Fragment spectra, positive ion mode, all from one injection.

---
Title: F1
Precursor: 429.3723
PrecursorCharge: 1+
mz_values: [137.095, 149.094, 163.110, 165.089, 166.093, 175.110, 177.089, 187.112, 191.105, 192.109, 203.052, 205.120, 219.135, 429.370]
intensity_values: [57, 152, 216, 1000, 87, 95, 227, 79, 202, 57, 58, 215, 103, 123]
Ion formula C29H49O2+; adduct and structure open. Likely class: Prenol lipids. Elutes at 639 s.
Chance of each structure for C29H48O2 [M+H]+: Cc1c(C)c2c(c(C)c1O)CCC(C)(C=CCC(C)CCCC(C)CCCC(C)C)O2, p=26%; none of these, p=74%
Fragment ions: 137.095 C9H13O+; 149.094 C10H13O+; 163.110 C11H15O+; 165.089 C10H13O2+; 175.110 C12H15O+; 177.089 C11H13O2+; 191.105 C12H15O2+; 205.120 C13H17O2+; 219.135 C14H19O2+; 429.370 precursor

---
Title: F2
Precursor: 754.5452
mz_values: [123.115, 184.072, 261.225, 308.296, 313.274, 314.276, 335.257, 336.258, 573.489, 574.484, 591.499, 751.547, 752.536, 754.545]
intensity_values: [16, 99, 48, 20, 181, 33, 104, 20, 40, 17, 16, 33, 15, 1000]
Not annotated. Elutes at 613 s.

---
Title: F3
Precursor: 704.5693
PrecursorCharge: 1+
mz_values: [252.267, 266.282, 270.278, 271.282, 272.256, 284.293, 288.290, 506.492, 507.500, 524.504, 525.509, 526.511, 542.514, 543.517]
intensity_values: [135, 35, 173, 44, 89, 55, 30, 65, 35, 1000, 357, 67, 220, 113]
Ion C39H78NO9+, likely [M+H]+ of C39H77NO9; structure open. Elutes at 610 s.
Fragment ions: 252.267 C17H34N+; 270.278 C17H36NO+; 272.256 C16H34NO2+; 284.293 C18H38NO+; 506.492 C33H64NO2+; 524.504 C33H66NO3+; 542.514 C33H68NO4+

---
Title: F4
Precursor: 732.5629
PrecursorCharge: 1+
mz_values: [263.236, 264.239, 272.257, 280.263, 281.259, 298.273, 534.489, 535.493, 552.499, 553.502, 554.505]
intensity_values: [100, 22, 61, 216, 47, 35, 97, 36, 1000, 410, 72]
Ion C40H78NO10+, likely [M+H]+ of C40H77NO10; structure open. Likely class: Sphingolipids. Elutes at 611 s.
Fragment ions: 263.236 C18H31O+; 272.257 C16H34NO2+; 280.263 C18H34NO+; 534.489 C34H64NO3+; 552.499 C34H66NO4+

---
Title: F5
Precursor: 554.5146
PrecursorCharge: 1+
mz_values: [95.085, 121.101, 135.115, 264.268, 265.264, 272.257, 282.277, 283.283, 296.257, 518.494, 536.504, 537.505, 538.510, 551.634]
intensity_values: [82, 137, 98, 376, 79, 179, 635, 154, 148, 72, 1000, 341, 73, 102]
Ion formula C34H68NO4+; adduct and structure open. Likely class: Sphingolipids. Elutes at 608 s.
Fragment ions: 95.085 C7H11+; 121.101 C9H13+; 135.115 C10H15+; 264.268 C18H34N+; 272.257 C16H34NO2+; 282.277 C18H36NO+; 296.257 C18H34NO2+; 536.504 C34H66NO3+ (loss of H2O)

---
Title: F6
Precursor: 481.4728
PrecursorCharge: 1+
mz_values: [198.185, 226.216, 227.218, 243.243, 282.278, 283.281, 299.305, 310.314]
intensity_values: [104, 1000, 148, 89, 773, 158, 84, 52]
Ion C30H61N2O2+, likely [M+H]+ of C30H60N2O2; structure open. Elutes at 631 s.
Chance of each structure for C30H60N2O2 [M+H]+: CCCCCCCCCCCCCCCC(=O)NCCNC(=O)CCCCCCCCCCC (in silico), p=18%; none of these, p=82%
Fragment ions: 198.185 C12H24NO+; 226.216 C14H28NO+; 282.278 C18H36NO+; 299.305 C18H39N2O+

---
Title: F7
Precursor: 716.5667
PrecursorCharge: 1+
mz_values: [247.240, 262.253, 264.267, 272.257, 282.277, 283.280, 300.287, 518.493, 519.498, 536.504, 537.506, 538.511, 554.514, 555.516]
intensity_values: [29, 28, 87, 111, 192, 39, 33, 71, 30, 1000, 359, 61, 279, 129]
Ion formula C40H78NO9+; adduct and structure open. Likely class: Sphingolipids. Elutes at 603 s.
Fragment ions: 264.267 C18H34N+; 272.257 C16H34NO2+; 282.277 C18H36NO+; 518.493 C34H64NO2+; 536.504 C34H66NO3+; 554.514 C34H68NO4+

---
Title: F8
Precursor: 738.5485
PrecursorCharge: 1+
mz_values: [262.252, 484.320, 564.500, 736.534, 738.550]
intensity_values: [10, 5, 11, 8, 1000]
Lipid HexCer 34:1;O3 (C40H77NO9, [M+Na]+); chains and positions are not fixed. This ion alone may not settle the call. Elutes at 604 s.
Fragment ions: 262.252 C18H32N+; 738.550 precursor

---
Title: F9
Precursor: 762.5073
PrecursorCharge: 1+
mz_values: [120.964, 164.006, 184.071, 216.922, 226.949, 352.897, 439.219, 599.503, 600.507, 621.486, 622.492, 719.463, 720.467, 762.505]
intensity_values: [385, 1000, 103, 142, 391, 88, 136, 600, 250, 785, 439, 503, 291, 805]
Ion formula C41H74NNaO8P+; adduct and structure open. Elutes at 789 s.
Fragment ions: 164.006 C2H8NNaO4P+; 599.503 C39H67O4+; 762.505 precursor

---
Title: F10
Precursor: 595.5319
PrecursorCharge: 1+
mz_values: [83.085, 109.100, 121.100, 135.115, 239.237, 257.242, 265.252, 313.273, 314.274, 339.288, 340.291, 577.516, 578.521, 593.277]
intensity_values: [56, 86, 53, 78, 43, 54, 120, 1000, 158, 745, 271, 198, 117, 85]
Best ion formula, uncertain: C37H71O5+. Elutes at 660 s.
Fragment ions: 83.085 C6H11+; 109.100 C8H13+; 121.100 C9H13+; 135.115 C10H15+; 239.237 C16H31O+; 265.252 C18H33O+; 313.273 C19H37O3+; 339.288 C21H39O3+; 577.516 C37H69O4+ (loss of H2O)

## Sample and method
Source given for the study: food metagenome
Acquired on: maXis
Sample: method: dilution 1x
Dataset: GFOP - subsets - Qemistree
